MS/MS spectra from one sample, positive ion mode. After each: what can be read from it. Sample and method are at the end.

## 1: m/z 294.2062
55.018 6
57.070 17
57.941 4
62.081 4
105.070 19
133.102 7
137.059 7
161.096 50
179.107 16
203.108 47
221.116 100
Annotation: Putatively Butoxycaine (C17H27NO3, [M+H]+): CCCCOc1ccc(C(=O)OCCN(CC)CC)cc1 Alternative with the same formula: dopamine-C9:0 (CCCCCCCCC(=O)NCCc1ccc(O)c(O)c1). It comes off at 3.6 min.

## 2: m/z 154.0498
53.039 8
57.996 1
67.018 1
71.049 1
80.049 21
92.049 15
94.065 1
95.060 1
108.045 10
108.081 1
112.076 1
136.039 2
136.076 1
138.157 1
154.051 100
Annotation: C7H7NO3, [M+H]+: 5-Aminosalicylic acid or an isomer (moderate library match). Nc1ccc(O)c(C(=O)O)c1. It comes off at 4.6 min.

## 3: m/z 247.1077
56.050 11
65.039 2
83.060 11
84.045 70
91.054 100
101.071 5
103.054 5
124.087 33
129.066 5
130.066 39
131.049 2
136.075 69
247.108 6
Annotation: C13H14N2O3, [M+H]+: Antineoplaston A10 or an isomer (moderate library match). O=C1CCC(NC(=O)Cc2ccccc2)C(=O)N1. Belongs to Organic acids and derivatives / Carboxylic acids and derivatives. It comes off at 4.7 min.

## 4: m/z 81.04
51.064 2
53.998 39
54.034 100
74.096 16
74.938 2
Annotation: Unknown. It comes off at 6.6 min.

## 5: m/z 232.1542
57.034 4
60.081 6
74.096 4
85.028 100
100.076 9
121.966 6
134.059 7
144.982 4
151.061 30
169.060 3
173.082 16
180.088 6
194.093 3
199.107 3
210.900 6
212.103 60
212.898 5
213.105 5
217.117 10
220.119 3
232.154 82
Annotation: CAR 4:0, C11H21NO4, [M+H]+; acylcarnitine by its class-specific fragments. It comes off at 8.0 min.

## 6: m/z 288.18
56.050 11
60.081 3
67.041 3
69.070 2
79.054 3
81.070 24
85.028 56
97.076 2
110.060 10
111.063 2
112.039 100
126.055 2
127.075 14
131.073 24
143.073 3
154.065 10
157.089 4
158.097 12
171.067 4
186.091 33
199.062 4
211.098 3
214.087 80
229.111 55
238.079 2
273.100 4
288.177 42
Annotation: Fragments: 186.091 C12H12NO+, 158.097 C11H12N+, 127.075 C7H11O2+, 112.039 C5H6NO2+, 85.028 C4H5O2+, 81.070 C6H9+. Level 3: CAR 7:1;O | C14H25NO5 | [M+H]+. It comes off at 9.3 min.

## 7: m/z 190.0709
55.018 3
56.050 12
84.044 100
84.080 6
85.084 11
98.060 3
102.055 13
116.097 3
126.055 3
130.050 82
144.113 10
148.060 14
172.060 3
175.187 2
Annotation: Level 2: N-acetyl-dl-glutamic acid | C7H11NO5 | [M+H]+ | CC(=O)NC(CCC(=O)O)C(=O)O. It comes off at 11.9 min.

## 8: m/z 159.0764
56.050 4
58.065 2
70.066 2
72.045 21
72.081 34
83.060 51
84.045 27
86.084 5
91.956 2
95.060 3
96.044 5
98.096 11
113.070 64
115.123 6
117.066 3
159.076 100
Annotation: [M+H]+ of C6H10N2O3. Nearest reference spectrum 5-hydroxyectoine, CC1=NC(C(=O)O)C(O)CN1; the fit is partial, so an isomer is as likely. It comes off at 12.0 min.

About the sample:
Organism or sample type: Homo sapiens
Acquired on: Q Exactive
Study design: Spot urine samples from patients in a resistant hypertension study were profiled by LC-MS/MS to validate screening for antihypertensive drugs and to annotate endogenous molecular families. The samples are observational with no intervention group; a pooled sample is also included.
Method: pHILIC, Q Exactive, positive mode MS/MS
Extract: chloroform/methanol/water (1:3:1)
Clinical group: resistant hypertension patients
Smoking: ExSmoker
Material: urine
Data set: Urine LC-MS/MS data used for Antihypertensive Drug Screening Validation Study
